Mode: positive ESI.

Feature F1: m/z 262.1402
72.082 (365) "C4H10N+ (loss of C6H10N2O5)"
84.045 (249) "C4H6NO+ (loss of C6H14N2O4)"
84.082 (497) "C5H10N+ (loss of C5H10N2O5)"
85.048 (55)
85.085 (39)
86.098 (223)
88.040 (45) "C3H6NO2+ (loss of C7H14N2O3)"
110.072 (51) "C5H8N3+ (loss of C5H12O5)"
122.072 (52) "C6H8N3+ (loss of C4H12O5)"
129.103 (999) "C6H13N2O+ (loss of C4H7NO4)"
130.051 (608) "C5H8NO3+ (loss of C5H12N2O2)"
130.087 (135) "C6H12NO2+ (loss of C4H8N2O3)"
131.054 (153)
137.047 (160)
147.075 (127)
147.113 (44) "C6H15N2O2+ (loss of C4H5NO3)"
157.097 (42) "C7H13N2O2+ (loss of C3H7NO3)"
243.172 (40)
Annotation?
Ion C10H20N3O5+, likely [M+H]+ of C10H19N3O5; structure open. (p = 0.98). RT 19 s.

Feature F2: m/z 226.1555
70.067 (160)
84.082 (161)
97.077 (34)
98.060 (37)
99.094 (37)
112.076 (71) "C6H10NO+ (loss of C5H10N2O)"
125.072 (999) "C6H9N2O+ (loss of C5H11NO)"
126.076 (63)
127.088 (52) "C6H11N2O+ (loss of C5H9NO)"
138.129 (57) "C9H16N+ (loss of C2H4N2O2)"
153.067 (78) "C7H9N2O2+ (loss of C4H11N)"
154.075 (462) "C7H10N2O2+•"
155.080 (43)
181.134 (157) "C10H17N2O+ (loss of CH3NO)"
209.129 (756) "C11H17N2O2+ (loss of NH3)"
210.132 (84)
211.148 (75)
226.156 (57) "precursor"
What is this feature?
Ion C11H20N3O2+, likely [M+H]+ of C11H19N3O2; structure open. (p = 0.88). RT 23 s.
Candidates for C11H19N3O2 [M+H]+, with the chance of each: NCCCCC1NC(=O)C2CCCN2C1=O: 0.39 | other: 0.61

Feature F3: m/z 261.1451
69.071 (56) "C5H9+ (loss of C6H12N2O5)"
70.066 (73) "C4H8N+ (loss of C7H13NO5)"
84.046 (133)
84.082 (117)
86.097 (999) "C5H12N+ (loss of C6H9NO5)"
87.101 (67)
102.055 (42) "C4H8NO2+ (loss of C7H13NO3)"
112.088 (26)
116.073 (24)
129.102 (95)
130.050 (144) "C5H8NO3+ (loss of C6H13NO2)"
130.086 (62) "C6H12NO2+ (loss of C5H9NO3)"
132.103 (439)
139.088 (54)
147.113 (34) "C6H15N2O2+ (loss of C5H6O3)"
148.061 (113) "C5H10NO4+ (loss of C6H11NO)"
157.105 (26)
195.115 (77)
Which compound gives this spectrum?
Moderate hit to Leu-Glu, CC(C)CC(N)C(=O)NC(CCC(=O)O)C(=O)O; C11H20N2O5 as [M+H]+. The formula is firmer than the structure. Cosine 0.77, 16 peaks. RT 26 s.

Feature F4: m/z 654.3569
110.071 (212) "C5H8N3+"
129.103 (78) "C6H13N2O+"
209.104 (70)
227.114 (625)
228.116 (71)
260.199 (88) "C12H26N3O3+"
308.171 (79) "C13H26NO7+"
328.116 (80)
392.114 (84) "C19H20O9+•"
397.219 (99) "C16H33N2O9+"
400.258 (121)
428.253 (76)
537.311 (149)
565.311 (135) "C25H41N8O7+ (loss of C3H7NO2)"
587.308 (86)
651.305 (161)
652.303 (103)
654.359 (999) "precursor"
Identity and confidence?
Ion C28H48N9O9+, likely [M+H]+ of C28H47N9O9; structure open. (p = 0.95). RT 29 s.

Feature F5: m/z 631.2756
129.103 (56) "C6H13N2O+"
166.054 (208) "C5H12NO3S+"
181.098 (33)
199.108 (204) "C9H15N2O3+"
200.111 (27)
209.092 (48) "C10H13N2O3+"
240.135 (72) "C11H18N3O3+"
263.107 (999)
264.109 (122)
265.105 (52)
286.140 (25)
351.166 (67) "C15H27O9+"
369.177 (80)
374.138 (51)
466.229 (25)
567.278 (39)
613.266 (28)
631.276 (398) "precursor"
What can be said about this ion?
Ion C26H43N6O10S+, likely [M+H]+ of C26H42N6O10S; structure open. (p = 0.93). RT 33 s.
Candidates for C26H42N6O10S [M+H]+, with the chance of each: CS(=O)CCC(NC(=O)C1CCCN1C(=O)C(CCC(=O)O)NC(=O)C(CCCCN)NC(=O)C1CCC(=O)N1)C(=O)O (in silico): 0.23 | other: 0.77

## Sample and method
Organism: Escherichia coli
Mass spectrometer: impact HD
Preparation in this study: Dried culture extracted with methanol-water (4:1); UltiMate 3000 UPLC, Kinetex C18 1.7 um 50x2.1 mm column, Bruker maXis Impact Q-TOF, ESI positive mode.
This injection: extract: methanol-water (4:1); genotype: carries pCap05 vector with Akkermansia BGC; strain: BL21
Title: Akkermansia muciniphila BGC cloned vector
